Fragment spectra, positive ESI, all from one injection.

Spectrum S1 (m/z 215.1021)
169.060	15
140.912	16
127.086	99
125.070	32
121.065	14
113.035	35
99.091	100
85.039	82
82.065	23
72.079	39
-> Likely formula C9H14N2O4 ([M+H]+, ion C9H15N2O4+). Estimated probability 0.91. RT 145 s.
Peak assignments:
  m/z 82.065 C5H8N+
  m/z 85.039 C3H5N2O+
  m/z 99.091 C5H11N2+
  m/z 113.035 C4H5N2O2+
  m/z 121.065 C8H9O+ (CH6N2O3 lost)
  m/z 125.070 C6H9N2O+ (C3H6O3 lost)
  m/z 127.086 C6H11N2O+ (C3H4O3 lost)
  m/z 169.060 C7H9N2O3+ (C2H6O lost)
Candidates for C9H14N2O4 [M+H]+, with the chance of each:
  0.19 Cairomycin A, CC(C)C1NC(=O)C(CC(=O)O)NC1=O
  0.81 other

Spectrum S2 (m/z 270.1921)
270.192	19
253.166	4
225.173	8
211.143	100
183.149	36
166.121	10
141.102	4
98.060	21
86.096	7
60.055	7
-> Likely formula C12H23N5O2 ([M+H]+, ion C12H24N5O2+). Likely class: Carboxylic acids and derivatives. Estimated probability 0.97. RT 146 s.
Peak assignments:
  m/z 86.096 C5H12N+
  m/z 98.060 C5H8NO+
  m/z 166.121 C8H14N4+•
  m/z 183.149 C10H19N2O+ (C2H5N3O lost)
  m/z 211.143 C11H19N2O2+ (CH5N3 lost)
  m/z 253.166 C12H21N4O2+ (NH3 lost)
  m/z 270.192 precursor
Candidates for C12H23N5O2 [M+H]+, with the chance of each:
  0.44 cyclo(L-Leu-Arg), CC(C)CC1NC(=O)C(CCCNC(=N)N)NC1=O
  0.07 CCC(C)C1NC(=O)C(CCCNC(=N)N)NC1=O (in silico)
  0.49 other

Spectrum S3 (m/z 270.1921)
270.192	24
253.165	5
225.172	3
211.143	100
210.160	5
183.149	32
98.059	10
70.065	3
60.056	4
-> Likely formula C12H23N5O2 ([M+H]+, ion C12H24N5O2+). Likely class: Carboxylic acids and derivatives. Estimated probability 0.97. RT 150 s.
Peak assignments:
  m/z 98.059 C5H8NO+
  m/z 183.149 C10H19N2O+ (C2H5N3O lost)
  m/z 210.160 C11H20N3O+ (CH4N2O lost)
  m/z 211.143 C11H19N2O2+ (CH5N3 lost)
  m/z 253.165 C12H21N4O2+ (NH3 lost)
  m/z 270.192 precursor
Candidates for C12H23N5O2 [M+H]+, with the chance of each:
  0.44 cyclo(L-Leu-Arg), CC(C)CC1NC(=O)C(CCCNC(=N)N)NC1=O
  0.07 CCC(C)C1NC(=O)C(CCCNC(=N)N)NC1=O (in silico)
  0.49 other

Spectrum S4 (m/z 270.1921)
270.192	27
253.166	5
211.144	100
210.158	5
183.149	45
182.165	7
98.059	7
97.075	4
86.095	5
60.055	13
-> Likely formula C12H23N5O2 ([M+H]+, ion C12H24N5O2+). Likely class: Carboxylic acids and derivatives. Estimated probability 0.96. RT 151 s.
Peak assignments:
  m/z 86.095 C5H12N+
  m/z 98.059 C5H8NO+
  m/z 182.165 C10H20N3+ (C2H4N2O2 lost)
  m/z 183.149 C10H19N2O+ (C2H5N3O lost)
  m/z 211.144 C11H19N2O2+ (CH5N3 lost)
  m/z 253.166 C12H21N4O2+ (NH3 lost)
  m/z 270.192 precursor
Candidates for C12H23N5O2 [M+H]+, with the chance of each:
  0.44 cyclo(L-Leu-Arg), CC(C)CC1NC(=O)C(CCCNC(=N)N)NC1=O
  0.07 CCC(C)C1NC(=O)C(CCCNC(=N)N)NC1=O (in silico)
  0.49 other

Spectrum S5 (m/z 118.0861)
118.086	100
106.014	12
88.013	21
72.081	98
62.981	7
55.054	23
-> Composition C5H12NO2+; not identified further. Likely class: Carboxylic acids and derivatives. Estimated probability 1.00. RT 158 s.
Peak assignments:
  m/z 55.054 C4H7+ (CH5NO2 lost)
  m/z 72.081 C4H10N+ (CH2O2 lost)
  m/z 118.086 precursor

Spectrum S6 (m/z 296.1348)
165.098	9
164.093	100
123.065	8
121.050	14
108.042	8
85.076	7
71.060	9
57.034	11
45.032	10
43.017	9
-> Formula C12H17N5O4, ion [M+H]+. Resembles N6,N6-Dimethyladenosine (CN(C)c1ncnc2c1ncn2C1OC(CO)C(O)C1O) but not peak for peak; possibly an isomer. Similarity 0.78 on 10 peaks. RT 167 s.
Peak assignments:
  m/z 57.034 C3H5O+
  m/z 71.060 C3H7N2+
  m/z 123.065 C4H11O4+
  m/z 164.093 C7H10N5+

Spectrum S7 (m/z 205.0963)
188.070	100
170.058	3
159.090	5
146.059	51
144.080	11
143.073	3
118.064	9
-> Neutral formula C11H12N2O2 ([M+H]+); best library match Tryptophan, SMILES NC(Cc1c[nH]c2ccccc12)C(=O)O. Ambiguous: O=C(O)CNCc1c[nH]c2ccccc12 fits too. Belongs to Organoheterocyclic compounds / Indoles and derivatives. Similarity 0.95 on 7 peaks. RT 168 s.
Peak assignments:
  m/z 118.064 C8H8N+ (C3H5NO2 lost)
  m/z 144.080 C10H10N+ (CH3NO2 lost)
  m/z 146.059 C9H8NO+ (C2H5NO lost)
  m/z 188.070 C11H10NO2+ (NH3 lost)

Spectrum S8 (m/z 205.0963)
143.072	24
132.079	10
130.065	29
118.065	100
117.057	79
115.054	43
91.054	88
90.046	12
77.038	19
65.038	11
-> Likely formula C11H12N2O2 ([M+H]+, ion C11H13N2O2+). Estimated probability 0.96. RT 168 s.
Peak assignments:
  m/z 65.038 C5H5+
  m/z 77.038 C6H5+
  m/z 90.046 C7H6+•
  m/z 91.054 C7H7+
  m/z 115.054 C9H7+ (C2H6N2O2 lost)
  m/z 117.057 C8H7N+•
  m/z 118.065 C8H8N+ (C3H5NO2 lost)
  m/z 130.065 C9H8N+ (C2H5NO2 lost)
  m/z 143.072 C10H9N+•
Candidates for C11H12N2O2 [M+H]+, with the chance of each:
  0.30 Tryptophan, NC(Cc1c[nH]c2ccccc12)C(=O)O
  0.70 other

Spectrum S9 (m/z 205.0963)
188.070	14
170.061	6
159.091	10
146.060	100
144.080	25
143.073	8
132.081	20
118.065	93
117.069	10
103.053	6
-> Neutral formula C11H12N2O2 ([M+H]+); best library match Tryptophan, SMILES NC(Cc1c[nH]c2ccccc12)C(=O)O. Class: Organoheterocyclic compounds > Indoles and derivatives. RT 169 s.
Peak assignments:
  m/z 117.069 C9H9+ (C2H4N2O2 lost)
  m/z 118.065 C8H8N+ from *c1c[nH]c2ccccc12
  m/z 132.081 C9H10N+ from *Cc1c[nH]c2ccccc12
  m/z 144.080 C10H10N+ (CH3NO2 lost)
  m/z 146.060 C9H8NO+ (C2H5NO lost)
  m/z 159.091 C10H11N2+ tryptophan immonium
  m/z 188.070 C11H10NO2+ (NH3 lost)

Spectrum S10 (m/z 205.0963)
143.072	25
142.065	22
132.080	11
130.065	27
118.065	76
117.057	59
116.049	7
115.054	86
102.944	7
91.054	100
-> Likely formula C11H12N2O2 ([M+H]+, ion C11H13N2O2+). Estimated probability 0.95. RT 169 s.
Peak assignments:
  m/z 91.054 C7H7+
  m/z 115.054 C9H7+ (C2H6N2O2 lost)
  m/z 116.049 C8H6N+ (C3H7NO2 lost)
  m/z 117.057 C8H7N+•
  m/z 118.065 C8H8N+ (C3H5NO2 lost)
  m/z 130.065 C9H8N+ (C2H5NO2 lost)
  m/z 132.080 C9H10N+ (C2H3NO2 lost)
  m/z 142.065 C10H8N+ (CH5NO2 lost)
  m/z 143.072 C10H9N+•
Candidates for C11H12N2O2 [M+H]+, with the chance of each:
  0.30 Tryptophan, NC(Cc1c[nH]c2ccccc12)C(=O)O
  0.70 other

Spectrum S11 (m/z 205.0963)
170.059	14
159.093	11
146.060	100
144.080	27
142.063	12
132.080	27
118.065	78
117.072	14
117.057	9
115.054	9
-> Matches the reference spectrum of Tryptophan. Formula C11H12N2O2, ion [M+H]+, structure NC(Cc1c[nH]c2ccccc12)C(=O)O. RT 171 s.
Peak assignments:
  m/z 115.054 C9H7+ (C2H6N2O2 lost)
  m/z 118.065 C8H8N+ from *c1c[nH]c2ccccc12
  m/z 132.080 C9H10N+ from *Cc1c[nH]c2ccccc12
  m/z 144.080 C10H10N+ (CH3NO2 lost)
  m/z 146.060 C9H8NO+ (C2H5NO lost)

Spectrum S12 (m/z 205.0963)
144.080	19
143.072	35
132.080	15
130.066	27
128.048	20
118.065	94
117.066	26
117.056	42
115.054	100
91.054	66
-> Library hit: Tryptophan; C11H12N2O2; [M+H]+; NC(Cc1c[nH]c2ccccc12)C(=O)O. RT 171 s.
Peak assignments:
  m/z 91.054 C7H7+
  m/z 115.054 C9H7+ (C2H6N2O2 lost)
  m/z 117.066 C4H9N2O2+ (C7H4 lost)
  m/z 118.065 C8H8N+ from *c1c[nH]c2ccccc12
  m/z 128.048 C9H6N+ (C2H7NO2 lost)
  m/z 132.080 C9H10N+ from *Cc1c[nH]c2ccccc12
  m/z 143.072 C10H9N+•
  m/z 144.080 C10H10N+ (CH3NO2 lost)

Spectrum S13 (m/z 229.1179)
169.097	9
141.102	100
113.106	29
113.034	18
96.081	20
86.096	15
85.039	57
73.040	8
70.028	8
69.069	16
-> Likely formula C10H16N2O4 ([M+H]+, ion C10H17N2O4+). Likely class: Carboxylic acids and derivatives. Estimated probability 0.96. RT 185 s.
Peak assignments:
  m/z 69.069 C5H9+
  m/z 70.028 C3H4NO+
  m/z 73.040 C2H5N2O+
  m/z 85.039 C3H5N2O+
  m/z 86.096 C5H12N+
  m/z 96.081 C6H10N+
  m/z 113.034 C4H5N2O2+
  m/z 113.106 C6H13N2+
  m/z 141.102 C7H13N2O+ (C3H4O3 lost)
  m/z 169.097 C8H13N2O2+ (C2H4O2 lost)
Candidates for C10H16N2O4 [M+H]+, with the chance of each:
  0.10 2-(5-butan-2-yl-3,6-dioxopiperazin-2-yl)acetic acid, CCC(C)C1NC(=O)C(CC(=O)O)NC1=O (in silico)
  0.09 CC(C)CC1NC(=O)C(CC(=O)O)NC1=O
  0.81 other

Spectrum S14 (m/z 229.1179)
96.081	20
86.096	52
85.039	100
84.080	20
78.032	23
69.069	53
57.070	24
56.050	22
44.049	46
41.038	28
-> Likely formula C10H16N2O4 ([M+H]+, ion C10H17N2O4+). Likely class: Carboxylic acids and derivatives. Estimated probability 0.94. RT 185 s.
Peak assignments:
  m/z 41.038 C3H5+
  m/z 44.049 C2H6N+
  m/z 56.050 C3H6N+
  m/z 57.070 C4H9+
  m/z 69.069 C5H9+
  m/z 84.080 C5H10N+
  m/z 85.039 C3H5N2O+
  m/z 86.096 C5H12N+
  m/z 96.081 C6H10N+
Candidates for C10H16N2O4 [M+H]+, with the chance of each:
  0.14 CC(C)CC1NC(=O)C(CC(=O)O)NC1=O
  0.86 other

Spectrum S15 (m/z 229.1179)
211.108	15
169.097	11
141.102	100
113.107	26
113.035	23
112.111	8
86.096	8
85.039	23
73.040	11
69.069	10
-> Likely formula C10H16N2O4 ([M+H]+, ion C10H17N2O4+). Likely class: Carboxylic acids and derivatives. Estimated probability 0.97. RT 185 s.
Peak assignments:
  m/z 69.069 C5H9+
  m/z 73.040 C2H5N2O+
  m/z 85.039 C3H5N2O+
  m/z 86.096 C5H12N+
  m/z 112.111 C7H14N+
  m/z 113.035 C4H5N2O2+
  m/z 113.107 C6H13N2+
  m/z 141.102 C7H13N2O+ (C3H4O3 lost)
  m/z 169.097 C8H13N2O2+ (C2H4O2 lost)
  m/z 211.108 C10H15N2O3+ (H2O lost)
Candidates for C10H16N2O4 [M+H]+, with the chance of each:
  0.10 2-(5-butan-2-yl-3,6-dioxopiperazin-2-yl)acetic acid, CCC(C)C1NC(=O)C(CC(=O)O)NC1=O (in silico)
  0.09 CC(C)CC1NC(=O)C(CC(=O)O)NC1=O
  0.81 other

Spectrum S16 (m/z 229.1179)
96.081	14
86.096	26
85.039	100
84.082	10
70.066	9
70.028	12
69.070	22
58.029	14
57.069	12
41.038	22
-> Likely formula C10H16N2O4 ([M+H]+, ion C10H17N2O4+). Likely class: Carboxylic acids and derivatives. Estimated probability 0.95. RT 185 s.
Peak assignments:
  m/z 41.038 C3H5+
  m/z 57.069 C4H9+
  m/z 58.029 C2H4NO+
  m/z 69.070 C5H9+
  m/z 70.028 C3H4NO+
  m/z 70.066 C4H8N+
  m/z 85.039 C3H5N2O+
  m/z 86.096 C5H12N+
  m/z 96.081 C6H10N+
Candidates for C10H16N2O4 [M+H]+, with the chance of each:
  0.14 CC(C)CC1NC(=O)C(CC(=O)O)NC1=O
  0.86 other

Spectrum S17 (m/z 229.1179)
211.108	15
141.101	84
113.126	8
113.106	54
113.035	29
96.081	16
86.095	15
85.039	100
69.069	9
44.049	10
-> Likely formula C10H16N2O4 ([M+H]+, ion C10H17N2O4+). Likely class: Carboxylic acids and derivatives. Estimated probability 0.97. RT 188 s.
Peak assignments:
  m/z 44.049 C2H6N+
  m/z 85.039 C3H5N2O+
  m/z 86.095 C5H12N+
  m/z 96.081 C6H10N+
  m/z 113.035 C4H5N2O2+
  m/z 113.106 C6H13N2+
  m/z 141.101 C7H13N2O+ (C3H4O3 lost)
Candidates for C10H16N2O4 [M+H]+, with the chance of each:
  0.10 2-(5-butan-2-yl-3,6-dioxopiperazin-2-yl)acetic acid, CCC(C)C1NC(=O)C(CC(=O)O)NC1=O (in silico)
  0.09 CC(C)CC1NC(=O)C(CC(=O)O)NC1=O
  0.81 other

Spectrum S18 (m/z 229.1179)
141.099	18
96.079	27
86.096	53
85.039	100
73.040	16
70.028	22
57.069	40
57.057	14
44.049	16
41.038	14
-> Likely formula C10H16N2O4 ([M+H]+, ion C10H17N2O4+). Likely class: Carboxylic acids and derivatives. Estimated probability 0.94. RT 188 s.
Peak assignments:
  m/z 41.038 C3H5+
  m/z 44.049 C2H6N+
  m/z 57.069 C4H9+
  m/z 70.028 C3H4NO+
  m/z 73.040 C2H5N2O+
  m/z 85.039 C3H5N2O+
  m/z 86.096 C5H12N+
Candidates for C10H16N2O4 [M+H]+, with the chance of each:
  0.14 CC(C)CC1NC(=O)C(CC(=O)O)NC1=O
  0.86 other

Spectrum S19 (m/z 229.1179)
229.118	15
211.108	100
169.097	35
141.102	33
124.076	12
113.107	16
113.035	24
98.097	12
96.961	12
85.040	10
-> Likely formula C10H16N2O4 ([M+H]+, ion C10H17N2O4+). Likely class: Carboxylic acids and derivatives. Estimated probability 0.96. RT 189 s.
Peak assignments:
  m/z 85.040 C3H5N2O+
  m/z 98.097 C6H12N+
  m/z 113.035 C4H5N2O2+
  m/z 113.107 C6H13N2+
  m/z 124.076 C7H10NO+
  m/z 141.102 C7H13N2O+ (C3H4O3 lost)
  m/z 169.097 C8H13N2O2+ (C2H4O2 lost)
  m/z 211.108 C10H15N2O3+ (H2O lost)
  m/z 229.118 precursor
Candidates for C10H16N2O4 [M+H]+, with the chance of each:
  0.21 CC(C)CC1NC(=O)C(CC(=O)O)NC1=O
  0.04 2-(5-butan-2-yl-3,6-dioxopiperazin-2-yl)acetic acid, CCC(C)C1NC(=O)C(CC(=O)O)NC1=O (in silico)
  0.75 other

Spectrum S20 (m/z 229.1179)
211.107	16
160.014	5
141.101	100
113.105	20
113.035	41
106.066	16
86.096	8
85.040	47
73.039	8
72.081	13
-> Likely formula C10H16N2O4 ([M+H]+, ion C10H17N2O4+). Likely class: Carboxylic acids and derivatives. Estimated probability 0.96. RT 189 s.
Peak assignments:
  m/z 72.081 C4H10N+
  m/z 73.039 C2H5N2O+
  m/z 85.040 C3H5N2O+
  m/z 86.096 C5H12N+
  m/z 106.066 C7H8N+
  m/z 113.035 C4H5N2O2+
  m/z 141.101 C7H13N2O+ (C3H4O3 lost)
  m/z 211.107 C10H15N2O3+ (H2O lost)
Candidates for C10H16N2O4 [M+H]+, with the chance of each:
  0.10 2-(5-butan-2-yl-3,6-dioxopiperazin-2-yl)acetic acid, CCC(C)C1NC(=O)C(CC(=O)O)NC1=O (in silico)
  0.09 CC(C)CC1NC(=O)C(CC(=O)O)NC1=O
  0.81 other

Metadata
Organism or sample type: Aspergillus section Flavi
Instrument: Agilent Quadrupole Time-of-Flight LC/MS
Sample: extract: isopropanol:ethyl acetate (1:3) with 1% formic acid; medium: Czapek yeast agar (CYA); material: agar culture plugs; time: 7 days
Dataset: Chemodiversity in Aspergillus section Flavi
